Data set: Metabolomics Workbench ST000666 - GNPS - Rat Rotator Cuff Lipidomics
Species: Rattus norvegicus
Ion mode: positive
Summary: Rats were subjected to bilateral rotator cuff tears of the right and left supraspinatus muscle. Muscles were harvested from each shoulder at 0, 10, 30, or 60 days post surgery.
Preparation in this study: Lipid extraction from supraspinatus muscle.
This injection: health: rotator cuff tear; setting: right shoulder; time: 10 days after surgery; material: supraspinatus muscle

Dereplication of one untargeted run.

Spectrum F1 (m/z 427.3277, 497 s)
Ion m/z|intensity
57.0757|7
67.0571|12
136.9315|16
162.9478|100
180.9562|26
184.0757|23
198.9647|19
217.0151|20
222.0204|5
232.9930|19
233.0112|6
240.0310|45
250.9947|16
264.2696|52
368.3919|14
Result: Not annotated.

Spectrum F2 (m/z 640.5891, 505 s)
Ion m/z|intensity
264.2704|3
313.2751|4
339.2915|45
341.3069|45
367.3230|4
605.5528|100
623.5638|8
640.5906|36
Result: DG 18:0_18:1, C39H74O5, [M+NH4]+; diacylglycerol by its class-specific fragments.
Peak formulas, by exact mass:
339.2915 = C21H39O3+
341.3069 = C21H41O3+
605.5528 = C39H73O4+ (loss of H2O + NH3)
623.5638 = C39H75O5+ (loss of NH3)
640.5906 = C39H78NO5+ (precursor)

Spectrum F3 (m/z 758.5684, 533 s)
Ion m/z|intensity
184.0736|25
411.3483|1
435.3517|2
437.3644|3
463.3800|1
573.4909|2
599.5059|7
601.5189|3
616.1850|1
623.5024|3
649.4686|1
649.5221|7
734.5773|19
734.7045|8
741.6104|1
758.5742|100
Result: Fragments are those of a phosphatidylcholine. Mass fits PC 34:2, C42H80NO8P, as [M+H]+.
Peak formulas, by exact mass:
184.0736 = C5H15NO4P+
411.3483 = C25H47O4+
437.3644 = C27H49O4+
463.3800 = C29H51O4+
573.4909 = C37H65O4+ (loss of C5H16NO4P)
599.5059 = C39H67O4+ (loss of C3H14NO4P)
601.5189 = C39H69O4+ (loss of C3H12NO4P)
649.5221 = C39H72NO4P+•
758.5742 = C42H81NO8P+ (precursor)

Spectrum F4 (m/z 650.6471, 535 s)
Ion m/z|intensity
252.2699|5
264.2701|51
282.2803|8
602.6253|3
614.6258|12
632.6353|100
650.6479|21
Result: ceramide; Cer 18:1;O2/24:0; C42H83NO3; [M+H]+.
Peak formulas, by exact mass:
252.2699 = C17H34N+
264.2701 = C18H34N+
282.2803 = C18H36NO+
614.6258 = C42H80NO+ (loss of 2 H2O)
632.6353 = C42H82NO2+ (loss of H2O)
650.6479 = C42H84NO3+ (precursor)

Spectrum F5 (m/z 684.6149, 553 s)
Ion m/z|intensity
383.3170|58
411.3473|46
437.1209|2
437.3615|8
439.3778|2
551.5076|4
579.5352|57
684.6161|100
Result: Level 3: TG 38:0 | C41H78O6 | [M+NH4]+.
Peak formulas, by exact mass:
383.3170 = C23H43O4+
411.3473 = C25H47O4+
439.3778 = C27H51O4+
579.5352 = C37H71O4+ (loss of C4H11NO2)
684.6161 = C41H82NO6+ (precursor)

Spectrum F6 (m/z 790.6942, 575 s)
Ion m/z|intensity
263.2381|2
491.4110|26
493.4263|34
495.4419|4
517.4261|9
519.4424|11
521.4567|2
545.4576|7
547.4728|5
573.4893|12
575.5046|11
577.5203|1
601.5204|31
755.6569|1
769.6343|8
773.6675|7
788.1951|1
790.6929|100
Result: [M+NH4]+ of TG 46:3, C49H88O6 (rule-based lipid annotation).
Peak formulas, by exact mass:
263.2381 = C18H31O+
491.4110 = C31H55O4+
493.4263 = C31H57O4+
495.4419 = C31H59O4+
517.4261 = C33H57O4+
519.4424 = C33H59O4+
521.4567 = C33H61O4+
545.4576 = C35H61O4+
547.4728 = C35H63O4+
573.4893 = C37H65O4+
575.5046 = C37H67O4+
601.5204 = C39H69O4+ (loss of C10H23NO2)
773.6675 = C49H89O6+ (loss of NH3)
790.6929 = C49H92NO6+ (precursor)

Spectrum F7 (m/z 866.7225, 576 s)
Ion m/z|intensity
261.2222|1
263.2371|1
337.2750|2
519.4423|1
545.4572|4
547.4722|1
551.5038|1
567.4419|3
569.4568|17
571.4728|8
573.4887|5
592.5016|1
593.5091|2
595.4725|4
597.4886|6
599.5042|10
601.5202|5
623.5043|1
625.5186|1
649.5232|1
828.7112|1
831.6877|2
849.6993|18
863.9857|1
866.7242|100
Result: triacylglycerol; TG 52:7; C55H92O6; [M+NH4]+.
Peak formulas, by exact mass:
337.2750 = C21H37O3+
519.4423 = C33H59O4+
545.4572 = C35H61O4+
547.4722 = C35H63O4+
567.4419 = C37H59O4+
569.4568 = C37H61O4+
571.4728 = C37H63O4+
573.4887 = C37H65O4+
595.4725 = C39H63O4+
597.4886 = C39H65O4+
599.5042 = C39H67O4+
601.5202 = C39H69O4+
623.5043 = C41H67O4+
625.5186 = C41H69O4+
828.7112 = C52H94NO6+ (loss of C3H2)
831.6877 = C55H91O5+ (loss of H2O + NH3)
849.6993 = C55H93O6+ (loss of NH3)
866.7242 = C55H96NO6+ (precursor)

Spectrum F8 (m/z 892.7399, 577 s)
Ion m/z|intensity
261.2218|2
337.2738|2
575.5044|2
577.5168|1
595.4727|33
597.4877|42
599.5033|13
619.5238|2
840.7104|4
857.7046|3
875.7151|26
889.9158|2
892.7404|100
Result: Lipid: TG 54:8 (C57H94O6, [M+NH4]+).
Peak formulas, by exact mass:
261.2218 = C18H29O+
337.2738 = C21H37O3+
575.5044 = C37H67O4+
595.4727 = C39H63O4+
597.4877 = C39H65O4+
599.5033 = C39H67O4+
840.7104 = C53H94NO6+ (loss of C4H4)
857.7046 = C57H93O5+ (loss of H2O + NH3)
875.7151 = C57H95O6+ (loss of NH3)
892.7404 = C57H98NO6+ (precursor)

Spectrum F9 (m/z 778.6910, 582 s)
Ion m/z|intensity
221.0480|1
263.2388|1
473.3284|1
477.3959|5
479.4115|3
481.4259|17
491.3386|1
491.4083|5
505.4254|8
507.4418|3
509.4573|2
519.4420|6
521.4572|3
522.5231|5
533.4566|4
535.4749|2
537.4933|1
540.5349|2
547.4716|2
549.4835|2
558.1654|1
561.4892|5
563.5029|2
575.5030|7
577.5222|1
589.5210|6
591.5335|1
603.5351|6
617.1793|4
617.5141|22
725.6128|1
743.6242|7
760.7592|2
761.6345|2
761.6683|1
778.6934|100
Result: [M+NH4]+ of TG 45:2, C48H88O6 (rule-based lipid annotation). Only the total of carbons and double bonds is known.
Peak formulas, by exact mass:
263.2388 = C18H31O+
477.3959 = C30H53O4+
479.4115 = C30H55O4+
481.4259 = C30H57O4+
505.4254 = C32H57O4+
507.4418 = C32H59O4+
509.4573 = C32H61O4+
519.4420 = C33H59O4+
521.4572 = C33H61O4+
533.4566 = C34H61O4+
535.4749 = C34H63O4+
540.5349 = C34H70NO3+
547.4716 = C35H63O4+
561.4892 = C36H65O4+
563.5029 = C36H67O4+
575.5030 = C37H67O4+
577.5222 = C37H69O4+
589.5210 = C38H69O4+ (loss of C10H23NO2)
591.5335 = C38H71O4+ (loss of C10H21NO2)
603.5351 = C39H71O4+ (loss of C9H21NO2)
778.6934 = C48H92NO6+ (precursor)

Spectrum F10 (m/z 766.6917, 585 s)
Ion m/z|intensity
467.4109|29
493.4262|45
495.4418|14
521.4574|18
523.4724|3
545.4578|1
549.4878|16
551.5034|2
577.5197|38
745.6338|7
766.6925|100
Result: Level 3: TG 44:1 | C47H88O6 | [M+NH4]+. Sum composition; the individual chains are not resolved.
Peak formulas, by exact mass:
467.4109 = C29H55O4+
493.4262 = C31H57O4+
495.4418 = C31H59O4+
521.4574 = C33H61O4+
523.4724 = C33H63O4+
549.4878 = C35H65O4+
551.5034 = C35H67O4+
577.5197 = C37H69O4+ (loss of C10H23NO2)
766.6925 = C47H92NO6+ (precursor)

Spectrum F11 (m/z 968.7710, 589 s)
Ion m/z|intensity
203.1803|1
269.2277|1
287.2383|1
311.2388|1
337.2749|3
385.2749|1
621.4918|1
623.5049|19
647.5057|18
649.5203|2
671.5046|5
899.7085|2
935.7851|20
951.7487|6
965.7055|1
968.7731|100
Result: Lipid: TG 60:12 (C63H98O6, [M+NH4]+).
Peak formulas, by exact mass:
203.1803 = C15H23+
269.2277 = C20H29+
287.2383 = C20H31O+
311.2388 = C22H31O+
337.2749 = C21H37O3+
621.4918 = C41H65O4+
623.5049 = C41H67O4+
647.5057 = C43H67O4+
649.5203 = C43H69O4+
671.5046 = C45H67O4+
951.7487 = C63H99O6+ (loss of NH3)
968.7731 = C63H102NO6+ (precursor)
